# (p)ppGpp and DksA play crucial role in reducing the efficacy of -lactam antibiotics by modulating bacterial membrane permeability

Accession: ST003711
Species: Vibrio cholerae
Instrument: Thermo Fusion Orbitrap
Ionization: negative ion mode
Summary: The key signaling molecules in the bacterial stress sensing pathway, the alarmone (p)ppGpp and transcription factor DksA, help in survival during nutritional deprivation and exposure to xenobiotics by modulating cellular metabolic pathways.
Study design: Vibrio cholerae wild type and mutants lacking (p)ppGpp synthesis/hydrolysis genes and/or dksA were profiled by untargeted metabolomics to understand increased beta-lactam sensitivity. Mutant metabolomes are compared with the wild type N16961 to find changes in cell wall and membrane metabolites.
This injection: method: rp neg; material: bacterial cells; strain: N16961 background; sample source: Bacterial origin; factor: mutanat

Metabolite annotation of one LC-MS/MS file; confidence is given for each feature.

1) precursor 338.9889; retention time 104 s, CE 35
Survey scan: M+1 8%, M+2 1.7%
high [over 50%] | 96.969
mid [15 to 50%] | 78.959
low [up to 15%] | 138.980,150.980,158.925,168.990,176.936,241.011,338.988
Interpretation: Ion C6H13O12P2-, likely [M-H]- of C6H14O12P2; structure open. Likely class: Organooxygen compounds. Confidence 0.99.
Structure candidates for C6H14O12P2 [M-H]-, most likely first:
- Fosfructose, O=P(O)(O)OCC1OC(O)(COP(=O)(O)O)C(O)C1O 0.30
- 1,6-di-O-phosphono-fructose, O=C(COP(=O)(O)O)C(O)C(O)C(O)COP(=O)(O)O 0.14
- Fructose 2,6-bisphosphate, O=P(O)(O)OCC1OC(CO)(OP(=O)(O)O)C(O)C1O 0.13
- none of these 0.43
Peaks:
- 338.988 = C6H13O12P2- precursor
- 241.011 = C6H10O8P- loss of H3PO4
- 96.969 = H2O4P-
- 78.959 = O3P-

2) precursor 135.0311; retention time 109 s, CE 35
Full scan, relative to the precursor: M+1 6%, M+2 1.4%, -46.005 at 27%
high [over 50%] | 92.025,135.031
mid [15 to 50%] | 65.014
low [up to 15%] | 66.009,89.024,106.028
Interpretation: The ion is C5H3N4O-. Likely class: Imidazopyrimidines. Confidence 1.00.
Peaks:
- 135.031 = C5H3N4O- precursor
- 92.025 = C4H2N3- loss of HNCO
- 65.014 = C3HN2- loss of C2H2N2O

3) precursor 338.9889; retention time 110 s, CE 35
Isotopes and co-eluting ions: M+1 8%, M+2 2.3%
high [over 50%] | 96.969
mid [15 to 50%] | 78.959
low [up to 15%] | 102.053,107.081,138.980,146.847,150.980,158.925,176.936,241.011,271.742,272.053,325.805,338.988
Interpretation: Ion C6H13O12P2-, likely [M-H]- of C6H14O12P2; structure open. Likely class: Organooxygen compounds. Confidence 0.99.
Structure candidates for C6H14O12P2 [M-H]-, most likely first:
- Fosfructose, O=P(O)(O)OCC1OC(O)(COP(=O)(O)O)C(O)C1O 0.30
- 1,6-di-O-phosphono-fructose, O=C(COP(=O)(O)O)C(O)C(O)C(O)COP(=O)(O)O 0.14
- Fructose 2,6-bisphosphate, O=P(O)(O)OCC1OC(CO)(OP(=O)(O)O)C(O)C1O 0.13
- none of these 0.43
Peaks:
- 338.988 = C6H13O12P2- precursor
- 241.011 = C6H10O8P- loss of H3PO4
- 96.969 = H2O4P-
- 78.959 = O3P-

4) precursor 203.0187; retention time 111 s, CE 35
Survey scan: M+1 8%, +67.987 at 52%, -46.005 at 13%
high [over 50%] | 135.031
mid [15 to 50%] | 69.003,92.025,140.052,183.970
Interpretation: The ion is C6H4N4NaO3-. Likely class: Imidazopyrimidines. This ion alone may not settle the call. Confidence 0.98.
Peaks:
- 135.031 = C5H3N4O- loss of CHNaO2
- 92.025 = C4H2N3- loss of C2H2NNaO3

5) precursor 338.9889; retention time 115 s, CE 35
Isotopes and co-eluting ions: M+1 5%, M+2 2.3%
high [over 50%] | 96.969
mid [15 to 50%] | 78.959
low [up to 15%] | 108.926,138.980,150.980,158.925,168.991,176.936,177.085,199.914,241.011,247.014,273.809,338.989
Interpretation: Ion C6H13O12P2-, likely [M-H]- of C6H14O12P2; structure open. Likely class: Organooxygen compounds. Confidence 0.99.
Structure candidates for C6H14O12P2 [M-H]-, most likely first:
- Fosfructose, O=P(O)(O)OCC1OC(O)(COP(=O)(O)O)C(O)C1O 0.30
- 1,6-di-O-phosphono-fructose, O=C(COP(=O)(O)O)C(O)C(O)C(O)COP(=O)(O)O 0.14
- Fructose 2,6-bisphosphate, O=P(O)(O)OCC1OC(CO)(OP(=O)(O)O)C(O)C1O 0.13
- none of these 0.43
Peaks:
- 338.989 = C6H13O12P2- precursor
- 241.011 = C6H10O8P- loss of H3PO4
- 96.969 = H2O4P-
- 78.959 = O3P-

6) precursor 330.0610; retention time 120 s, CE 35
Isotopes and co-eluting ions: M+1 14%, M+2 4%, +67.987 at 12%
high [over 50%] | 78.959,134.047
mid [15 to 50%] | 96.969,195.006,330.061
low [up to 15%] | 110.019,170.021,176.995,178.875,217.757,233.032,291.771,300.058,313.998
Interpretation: Level 2: Deoxyadenosine monophosphate | C10H14N5O6P | [M-H]- | C1(n2cnc3c(N)ncnc32)CC(O)C(COP(=O)(O)O)O1. (Nucleosides, nucleotides, and analogues > Purine nucleotides).
Peaks:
- 330.061 = C10H13N5O6P- precursor
- 195.006 = C5H8O6P- (*C1CC(O)C(COP(=O)(O)O)O1)
- 176.995 = C5H6O5P- loss of C5H7N5O
- 134.047 = C5H4N5- deprotonated adenine
- 96.969 = H2O4P- dihydrogen phosphate
- 78.959 = O3P- metaphosphate

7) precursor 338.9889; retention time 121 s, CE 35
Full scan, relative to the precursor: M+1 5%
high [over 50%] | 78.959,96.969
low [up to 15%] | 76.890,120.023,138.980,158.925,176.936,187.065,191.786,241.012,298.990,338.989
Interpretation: Ion C6H13O12P2-, likely [M-H]- of C6H14O12P2; structure open. Likely class: Organooxygen compounds. Confidence 0.99.
Structure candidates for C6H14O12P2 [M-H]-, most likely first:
- Fosfructose, O=P(O)(O)OCC1OC(O)(COP(=O)(O)O)C(O)C1O 0.30
- 1,6-di-O-phosphono-fructose, O=C(COP(=O)(O)O)C(O)C(O)C(O)COP(=O)(O)O 0.14
- Fructose 2,6-bisphosphate, O=P(O)(O)OCC1OC(CO)(OP(=O)(O)O)C(O)C1O 0.13
- none of these 0.43
Peaks:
- 338.989 = C6H13O12P2- precursor
- 241.012 = C6H10O8P- loss of H3PO4
- 96.969 = H2O4P-
- 78.959 = O3P-

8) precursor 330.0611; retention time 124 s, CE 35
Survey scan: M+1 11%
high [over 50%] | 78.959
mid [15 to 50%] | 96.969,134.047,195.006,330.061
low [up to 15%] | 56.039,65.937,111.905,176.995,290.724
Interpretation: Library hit: Deoxyadenosine monophosphate; C10H14N5O6P; [M-H]-; Nc1ncnc2c1ncn2C1CC(O)C(COP(=O)(O)O)O1.
Peaks:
- 330.061 = C10H13N5O6P- precursor
- 195.006 = C5H8O6P- (*C1CC(O)C(COP(=O)(O)O)O1)
- 176.995 = C5H6O5P- loss of C5H7N5O
- 134.047 = C5H4N5- deprotonated adenine
- 96.969 = H2O4P- dihydrogen phosphate
- 78.959 = O3P- metaphosphate

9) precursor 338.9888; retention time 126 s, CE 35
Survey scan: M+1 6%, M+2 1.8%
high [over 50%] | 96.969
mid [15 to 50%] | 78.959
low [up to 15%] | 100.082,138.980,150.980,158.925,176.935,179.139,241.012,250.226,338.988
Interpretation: Ion C6H13O12P2-, likely [M-H]- of C6H14O12P2; structure open. Confidence 0.99.
Structure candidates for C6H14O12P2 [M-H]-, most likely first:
- Fosfructose, O=P(O)(O)OCC1OC(O)(COP(=O)(O)O)C(O)C1O 0.30
- 1,6-di-O-phosphono-fructose, O=C(COP(=O)(O)O)C(O)C(O)C(O)COP(=O)(O)O 0.14
- Fructose 2,6-bisphosphate, O=P(O)(O)OCC1OC(CO)(OP(=O)(O)O)C(O)C1O 0.13
- none of these 0.43
Peaks:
- 338.988 = C6H13O12P2- precursor
- 241.012 = C6H10O8P- loss of H3PO4
- 138.980 = C2H4O5P-
- 96.969 = H2O4P-
- 78.959 = O3P-

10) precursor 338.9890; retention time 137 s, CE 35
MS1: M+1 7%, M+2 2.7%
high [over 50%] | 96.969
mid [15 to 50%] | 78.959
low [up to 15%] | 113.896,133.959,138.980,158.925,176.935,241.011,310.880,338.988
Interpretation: Ion C6H13O12P2-, likely [M-H]- of C6H14O12P2; structure open. Likely class: Organooxygen compounds. Confidence 0.99.
Structure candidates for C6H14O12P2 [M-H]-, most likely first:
- Fosfructose, O=P(O)(O)OCC1OC(O)(COP(=O)(O)O)C(O)C1O 0.30
- 1,6-di-O-phosphono-fructose, O=C(COP(=O)(O)O)C(O)C(O)C(O)COP(=O)(O)O 0.14
- Fructose 2,6-bisphosphate, O=P(O)(O)OCC1OC(CO)(OP(=O)(O)O)C(O)C1O 0.13
- none of these 0.43
Peaks:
- 338.988 = C6H13O12P2- precursor
- 241.011 = C6H10O8P- loss of H3PO4
- 138.980 = C2H4O5P-
- 96.969 = H2O4P-
- 78.959 = O3P-

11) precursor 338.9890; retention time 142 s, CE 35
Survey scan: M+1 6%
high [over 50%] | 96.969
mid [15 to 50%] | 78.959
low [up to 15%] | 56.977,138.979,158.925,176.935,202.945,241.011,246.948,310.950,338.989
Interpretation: Ion C6H13O12P2-, likely [M-H]- of C6H14O12P2; structure open. Confidence 0.99.
Structure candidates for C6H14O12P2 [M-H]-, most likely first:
- Fosfructose, O=P(O)(O)OCC1OC(O)(COP(=O)(O)O)C(O)C1O 0.30
- 1,6-di-O-phosphono-fructose, O=C(COP(=O)(O)O)C(O)C(O)C(O)COP(=O)(O)O 0.14
- Fructose 2,6-bisphosphate, O=P(O)(O)OCC1OC(CO)(OP(=O)(O)O)C(O)C1O 0.13
- none of these 0.43
Peaks:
- 338.989 = C6H13O12P2- precursor
- 241.011 = C6H10O8P- loss of H3PO4
- 138.979 = C2H4O5P-
- 96.969 = H2O4P-
- 78.959 = O3P-

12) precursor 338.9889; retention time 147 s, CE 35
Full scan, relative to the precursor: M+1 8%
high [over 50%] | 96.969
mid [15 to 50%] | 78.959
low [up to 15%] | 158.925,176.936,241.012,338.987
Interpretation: Ion C6H13O12P2-, likely [M-H]- of C6H14O12P2; structure open. Likely class: Organooxygen compounds. Confidence 0.99.
Structure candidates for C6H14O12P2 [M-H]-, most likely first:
- Fosfructose, O=P(O)(O)OCC1OC(O)(COP(=O)(O)O)C(O)C1O 0.30
- 1,6-di-O-phosphono-fructose, O=C(COP(=O)(O)O)C(O)C(O)C(O)COP(=O)(O)O 0.14
- Fructose 2,6-bisphosphate, O=P(O)(O)OCC1OC(CO)(OP(=O)(O)O)C(O)C1O 0.13
- none of these 0.43
Peaks:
- 338.987 = C6H13O12P2- precursor
- 241.012 = C6H10O8P- loss of H3PO4
- 96.969 = H2O4P-
- 78.959 = O3P-

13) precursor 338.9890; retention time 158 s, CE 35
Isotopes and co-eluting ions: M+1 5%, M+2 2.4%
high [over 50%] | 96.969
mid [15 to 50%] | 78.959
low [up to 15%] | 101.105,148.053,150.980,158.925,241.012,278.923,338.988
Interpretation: Ion C6H13O12P2-, likely [M-H]- of C6H14O12P2; structure open. Confidence 0.99.
Structure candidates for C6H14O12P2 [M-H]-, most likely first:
- Fosfructose, O=P(O)(O)OCC1OC(O)(COP(=O)(O)O)C(O)C1O 0.30
- 1,6-di-O-phosphono-fructose, O=C(COP(=O)(O)O)C(O)C(O)C(O)COP(=O)(O)O 0.14
- Fructose 2,6-bisphosphate, O=P(O)(O)OCC1OC(CO)(OP(=O)(O)O)C(O)C1O 0.13
- none of these 0.43
Peaks:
- 338.988 = C6H13O12P2- precursor
- 241.012 = C6H10O8P- loss of H3PO4
- 96.969 = H2O4P-
- 78.959 = O3P-

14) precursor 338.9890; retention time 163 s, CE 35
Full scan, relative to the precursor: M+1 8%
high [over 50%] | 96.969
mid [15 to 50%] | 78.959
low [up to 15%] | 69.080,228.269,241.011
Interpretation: Ion C6H13O12P2-, likely [M-H]- of C6H14O12P2; structure open. Likely class: Organooxygen compounds. Confidence 0.98.
Structure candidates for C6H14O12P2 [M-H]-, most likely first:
- Fosfructose, O=P(O)(O)OCC1OC(O)(COP(=O)(O)O)C(O)C1O 0.30
- 1,6-di-O-phosphono-fructose, O=C(COP(=O)(O)O)C(O)C(O)C(O)COP(=O)(O)O 0.14
- Fructose 2,6-bisphosphate, O=P(O)(O)OCC1OC(CO)(OP(=O)(O)O)C(O)C1O 0.13
- none of these 0.43
Peaks:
- 241.011 = C6H10O8P- loss of H3PO4
- 96.969 = H2O4P-
- 78.959 = O3P-

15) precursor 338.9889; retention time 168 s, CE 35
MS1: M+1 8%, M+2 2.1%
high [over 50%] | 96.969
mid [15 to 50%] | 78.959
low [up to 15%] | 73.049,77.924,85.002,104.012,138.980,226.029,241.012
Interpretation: Ion C6H13O12P2-, likely [M-H]- of C6H14O12P2; structure open. Confidence 0.98.
Structure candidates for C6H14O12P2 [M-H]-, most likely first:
- Fosfructose, O=P(O)(O)OCC1OC(O)(COP(=O)(O)O)C(O)C1O 0.30
- 1,6-di-O-phosphono-fructose, O=C(COP(=O)(O)O)C(O)C(O)C(O)COP(=O)(O)O 0.14
- Fructose 2,6-bisphosphate, O=P(O)(O)OCC1OC(CO)(OP(=O)(O)O)C(O)C1O 0.13
- none of these 0.43
Peaks:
- 241.012 = C6H10O8P- loss of H3PO4
- 138.980 = C2H4O5P-
- 96.969 = H2O4P-
- 78.959 = O3P-

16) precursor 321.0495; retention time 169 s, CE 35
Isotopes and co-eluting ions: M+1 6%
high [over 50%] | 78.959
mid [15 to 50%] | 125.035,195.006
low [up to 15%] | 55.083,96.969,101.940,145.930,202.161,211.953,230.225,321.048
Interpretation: The ion is C10H14N2O8P-. Confidence 1.00.
Peaks:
- 321.048 = C10H14N2O8P- precursor
- 195.006 = C5H8O6P- loss of C5H6N2O2
- 125.035 = C5H5N2O2- loss of C5H9O6P
- 96.969 = H2O4P-
- 78.959 = O3P-

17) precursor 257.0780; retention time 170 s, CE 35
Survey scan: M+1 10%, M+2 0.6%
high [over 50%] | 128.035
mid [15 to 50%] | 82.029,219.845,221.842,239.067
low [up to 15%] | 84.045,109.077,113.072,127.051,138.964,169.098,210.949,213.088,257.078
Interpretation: The ion is C10H13N2O6-. Confidence 1.00.
Peaks:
- 257.078 = C10H13N2O6- precursor
- 239.067 = C10H11N2O5- loss of H2O
- 213.088 = C9H13N2O4- loss of CO2
- 169.098 = C8H13N2O2- loss of C2O4
- 128.035 = C5H6NO3- loss of C5H7NO3
- 127.051 = C5H7N2O2- loss of C5H6O4
- 113.072 = C5H9N2O- loss of C5H4O5
- 109.077 = C6H9N2- loss of C4H4O6
- 84.045 = C4H6NO- loss of C6H7NO5
- 82.029 = C4H4NO- loss of C6H9NO5

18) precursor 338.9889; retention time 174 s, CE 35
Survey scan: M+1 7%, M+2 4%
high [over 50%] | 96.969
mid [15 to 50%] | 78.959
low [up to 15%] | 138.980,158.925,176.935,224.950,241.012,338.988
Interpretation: Ion C6H13O12P2-, likely [M-H]- of C6H14O12P2; structure open. Likely class: Organooxygen compounds. Confidence 0.99.
Structure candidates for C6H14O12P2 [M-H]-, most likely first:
- Fosfructose, O=P(O)(O)OCC1OC(O)(COP(=O)(O)O)C(O)C1O 0.30
- 1,6-di-O-phosphono-fructose, O=C(COP(=O)(O)O)C(O)C(O)C(O)COP(=O)(O)O 0.14
- Fructose 2,6-bisphosphate, O=P(O)(O)OCC1OC(CO)(OP(=O)(O)O)C(O)C1O 0.13
- none of these 0.43
Peaks:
- 338.988 = C6H13O12P2- precursor
- 241.012 = C6H10O8P- loss of H3PO4
- 138.980 = C2H4O5P-
- 96.969 = H2O4P-
- 78.959 = O3P-

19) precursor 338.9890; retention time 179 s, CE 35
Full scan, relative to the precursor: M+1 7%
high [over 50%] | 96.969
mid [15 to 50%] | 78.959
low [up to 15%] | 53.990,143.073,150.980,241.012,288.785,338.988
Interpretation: Ion C6H13O12P2-, likely [M-H]- of C6H14O12P2; structure open. Likely class: Organooxygen compounds. Confidence 0.98.
Structure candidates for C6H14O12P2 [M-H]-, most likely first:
- Fosfructose, O=P(O)(O)OCC1OC(O)(COP(=O)(O)O)C(O)C1O 0.30
- 1,6-di-O-phosphono-fructose, O=C(COP(=O)(O)O)C(O)C(O)C(O)COP(=O)(O)O 0.14
- Fructose 2,6-bisphosphate, O=P(O)(O)OCC1OC(CO)(OP(=O)(O)O)C(O)C1O 0.13
- none of these 0.43
Peaks:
- 338.988 = C6H13O12P2- precursor
- 241.012 = C6H10O8P- loss of H3PO4
- 150.980 = C3H4O5P- loss of C3H9O7P
- 96.969 = H2O4P-
- 78.959 = O3P-

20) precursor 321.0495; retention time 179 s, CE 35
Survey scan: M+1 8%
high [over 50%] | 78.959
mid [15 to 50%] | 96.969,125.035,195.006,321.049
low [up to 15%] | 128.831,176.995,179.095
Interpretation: Level 2: Thymidine 5'-monophosphate | C10H15N2O8P | [M-H]- | Cc1cn(C2CC(O)C(COP(=O)(O)O)O2)c(=O)nc1O.
Peaks:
- 321.049 = C10H14N2O8P- precursor
- 195.006 = C5H8O6P- (*C1CC(O)C(COP(=O)(O)O)O1)
- 176.995 = C5H6O5P- loss of C5H8N2O3
- 125.035 = C5H5N2O2- (*n1cc(C)c(O)nc1=O)
- 96.969 = H2O4P- dihydrogen phosphate
- 78.959 = O3P- metaphosphate

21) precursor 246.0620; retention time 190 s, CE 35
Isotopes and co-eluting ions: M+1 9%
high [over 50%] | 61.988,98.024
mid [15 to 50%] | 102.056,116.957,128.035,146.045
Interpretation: The ion is C9H12NO7-. Likely class: Carboxylic acids and derivatives. Confidence 1.00.
Peaks:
- 146.045 = C5H8NO4- loss of C4H4O3
- 128.035 = C5H6NO3- loss of C4H6O4
- 102.056 = C4H8NO2- loss of C5H4O5
- 98.024 = C4H4NO2- loss of C5H8O5

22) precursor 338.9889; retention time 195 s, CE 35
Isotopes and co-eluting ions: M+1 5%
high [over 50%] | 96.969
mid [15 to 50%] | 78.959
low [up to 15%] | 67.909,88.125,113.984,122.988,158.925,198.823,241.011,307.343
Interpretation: Ion C6H13O12P2-, likely [M-H]- of C6H14O12P2; structure open. Likely class: Organooxygen compounds. Confidence 0.97.
Structure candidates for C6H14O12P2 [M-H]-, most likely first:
- Fosfructose, O=P(O)(O)OCC1OC(O)(COP(=O)(O)O)C(O)C1O 0.30
- 1,6-di-O-phosphono-fructose, O=C(COP(=O)(O)O)C(O)C(O)C(O)COP(=O)(O)O 0.14
- Fructose 2,6-bisphosphate, O=P(O)(O)OCC1OC(CO)(OP(=O)(O)O)C(O)C1O 0.13
- none of these 0.43
Peaks:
- 241.011 = C6H10O8P- loss of H3PO4
- 96.969 = H2O4P-
- 78.959 = O3P-

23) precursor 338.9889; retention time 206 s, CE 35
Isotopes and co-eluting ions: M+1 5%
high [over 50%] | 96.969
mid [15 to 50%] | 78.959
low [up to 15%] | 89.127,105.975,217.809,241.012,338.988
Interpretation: Ion C6H13O12P2-, likely [M-H]- of C6H14O12P2; structure open. Confidence 0.97.
Structure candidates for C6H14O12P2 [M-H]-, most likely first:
- Fosfructose, O=P(O)(O)OCC1OC(O)(COP(=O)(O)O)C(O)C1O 0.30
- 1,6-di-O-phosphono-fructose, O=C(COP(=O)(O)O)C(O)C(O)C(O)COP(=O)(O)O 0.14
- Fructose 2,6-bisphosphate, O=P(O)(O)OCC1OC(CO)(OP(=O)(O)O)C(O)C1O 0.13
- none of these 0.43
Peaks:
- 338.988 = C6H13O12P2- precursor
- 241.012 = C6H10O8P- loss of H3PO4
- 96.969 = H2O4P-
- 78.959 = O3P-

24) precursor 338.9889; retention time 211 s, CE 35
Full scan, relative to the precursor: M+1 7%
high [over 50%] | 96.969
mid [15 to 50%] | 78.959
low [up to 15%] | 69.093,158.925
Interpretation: Ion C6H13O12P2-, likely [M-H]- of C6H14O12P2; structure open. Likely class: Organooxygen compounds. Confidence 0.98.
Structure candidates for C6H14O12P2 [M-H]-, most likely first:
- Fosfructose, O=P(O)(O)OCC1OC(O)(COP(=O)(O)O)C(O)C1O 0.30
- 1,6-di-O-phosphono-fructose, O=C(COP(=O)(O)O)C(O)C(O)C(O)COP(=O)(O)O 0.14
- Fructose 2,6-bisphosphate, O=P(O)(O)OCC1OC(CO)(OP(=O)(O)O)C(O)C1O 0.13
- none of these 0.43
Peaks:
- 96.969 = H2O4P-
- 78.959 = O3P-

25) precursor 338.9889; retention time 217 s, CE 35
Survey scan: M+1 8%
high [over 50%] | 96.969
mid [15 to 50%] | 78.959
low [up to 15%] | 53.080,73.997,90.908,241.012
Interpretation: Ion C6H13O12P2-, likely [M-H]- of C6H14O12P2; structure open. Likely class: Organooxygen compounds. Confidence 0.97.
Structure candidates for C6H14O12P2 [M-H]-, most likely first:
- Fosfructose, O=P(O)(O)OCC1OC(O)(COP(=O)(O)O)C(O)C1O 0.30
- 1,6-di-O-phosphono-fructose, O=C(COP(=O)(O)O)C(O)C(O)C(O)COP(=O)(O)O 0.14
- Fructose 2,6-bisphosphate, O=P(O)(O)OCC1OC(CO)(OP(=O)(O)O)C(O)C1O 0.13
- none of these 0.43
Peaks:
- 241.012 = C6H10O8P- loss of H3PO4
- 96.969 = H2O4P-
- 78.959 = O3P-

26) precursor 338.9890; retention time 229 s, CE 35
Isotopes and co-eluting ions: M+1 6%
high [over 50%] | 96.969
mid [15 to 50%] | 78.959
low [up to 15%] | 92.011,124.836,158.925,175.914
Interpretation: Ion C6H13O12P2-, likely [M-H]- of C6H14O12P2; structure open. Likely class: Organooxygen compounds. Confidence 0.96.
Structure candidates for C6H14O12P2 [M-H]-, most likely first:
- Fosfructose, O=P(O)(O)OCC1OC(O)(COP(=O)(O)O)C(O)C1O 0.30
- 1,6-di-O-phosphono-fructose, O=C(COP(=O)(O)O)C(O)C(O)C(O)COP(=O)(O)O 0.14
- Fructose 2,6-bisphosphate, O=P(O)(O)OCC1OC(CO)(OP(=O)(O)O)C(O)C1O 0.13
- none of these 0.43
Peaks:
- 96.969 = H2O4P-
- 78.959 = O3P-

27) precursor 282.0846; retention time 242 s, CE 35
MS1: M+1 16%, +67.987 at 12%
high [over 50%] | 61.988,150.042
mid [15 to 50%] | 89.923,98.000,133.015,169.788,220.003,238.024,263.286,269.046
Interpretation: The ion is C10H12N5O5-. Confidence 0.99.
Peaks:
- 150.042 = C5H4N5O- loss of C5H8O4

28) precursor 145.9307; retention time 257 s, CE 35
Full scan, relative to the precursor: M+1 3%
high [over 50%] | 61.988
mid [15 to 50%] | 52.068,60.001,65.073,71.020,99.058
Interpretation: No confident match or formula.

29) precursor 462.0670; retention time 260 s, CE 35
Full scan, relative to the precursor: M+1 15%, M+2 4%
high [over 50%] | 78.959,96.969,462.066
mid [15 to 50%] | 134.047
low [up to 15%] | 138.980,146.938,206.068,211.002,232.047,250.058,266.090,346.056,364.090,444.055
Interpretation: N(6)-(1,2-dicarboxyethyl)-AMP, O=C(O)CC(Nc1ncnc2c1ncn2C1OC(COP(=O)(O)O)C(O)C1O)C(=O)O; C14H18N5O11P, [M-H]-. No standard was run. Likely class: Purine nucleotides. Confidence 0.93.
Structure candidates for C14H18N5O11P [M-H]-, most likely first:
- N(6)-(1,2-dicarboxyethyl)-AMP, O=C(O)CC(Nc1ncnc2c1ncn2C1OC(COP(=O)(O)O)C(O)C1O)C(=O)O 0.93
- none of these 0.07
Peaks:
- 462.066 = C14H17N5O11P- precursor
- 444.055 = C14H15N5O10P- loss of H2O
- 364.090 = C14H14N5O7- (*CC1OC(n2cnc3c(NC(CC(=O)O)C(=O)O)ncnc32)C(O)C1O)
- 346.056 = C10H13N5O7P- (*Nc1ncnc2c1ncn2C1OC(COP(=O)(O)O)C(O)C1O)
- 250.058 = C9H8N5O4- (*n1cnc2c(NC(CC(=O)O)C(=O)O)ncnc21)
- 134.047 = C5H4N5- deprotonated adenine
- 96.969 = H2O4P- dihydrogen phosphate
- 78.959 = O3P- metaphosphate

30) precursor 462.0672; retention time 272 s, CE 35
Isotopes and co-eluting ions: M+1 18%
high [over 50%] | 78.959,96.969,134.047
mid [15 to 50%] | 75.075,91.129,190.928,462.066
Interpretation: Ion C14H17N5O11P-, likely [M-H]- of C14H18N5O11P; structure open. Likely class: Purine nucleotides. Confidence 0.74.
Structure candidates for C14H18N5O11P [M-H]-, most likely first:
- N(6)-(1,2-dicarboxyethyl)-AMP, O=C(O)CC(Nc1ncnc2c1ncn2C1OC(COP(=O)(O)O)C(O)C1O)C(=O)O 0.23
- Nc1ncnc2c1ncn2C1OC(COP(=O)(O)OC(=O)C(O)CC(=O)O)C(O)C1O (in silico) 0.04
- Nc1ncnc2c1ncn2C1OC(COP(=O)(O)O)C(OC(=O)C(O)CC(=O)O)C1O (in silico) 0.03
- none of these 0.70
Peaks:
- 462.066 = C14H17N5O11P- precursor
- 134.047 = C5H4N5-
- 96.969 = H2O4P-
- 78.959 = O3P-

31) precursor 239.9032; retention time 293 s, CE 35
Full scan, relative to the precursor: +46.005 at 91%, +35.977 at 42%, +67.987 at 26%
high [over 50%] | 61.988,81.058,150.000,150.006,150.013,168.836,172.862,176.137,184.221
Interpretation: No confident match or formula.

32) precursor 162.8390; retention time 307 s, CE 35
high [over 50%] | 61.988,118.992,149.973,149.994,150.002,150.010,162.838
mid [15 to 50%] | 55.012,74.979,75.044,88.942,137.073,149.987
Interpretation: No confident match or formula.

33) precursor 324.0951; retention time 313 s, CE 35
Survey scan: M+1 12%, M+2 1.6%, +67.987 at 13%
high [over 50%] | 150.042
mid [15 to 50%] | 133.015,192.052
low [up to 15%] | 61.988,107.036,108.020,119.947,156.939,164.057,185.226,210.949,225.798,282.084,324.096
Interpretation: The ion is C12H14N5O6-. Likely class: Purine nucleosides. Confidence 1.00.
Peaks:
- 324.096 = C12H14N5O6- precursor
- 282.084 = C10H12N5O5- loss of C2H2O
- 192.052 = C7H6N5O2- loss of C5H8O4
- 164.057 = C6H6N5O- loss of C6H8O5
- 150.042 = C5H4N5O- loss of C7H10O5
- 108.020 = C4H2N3O-
- 107.036 = C4H3N4-
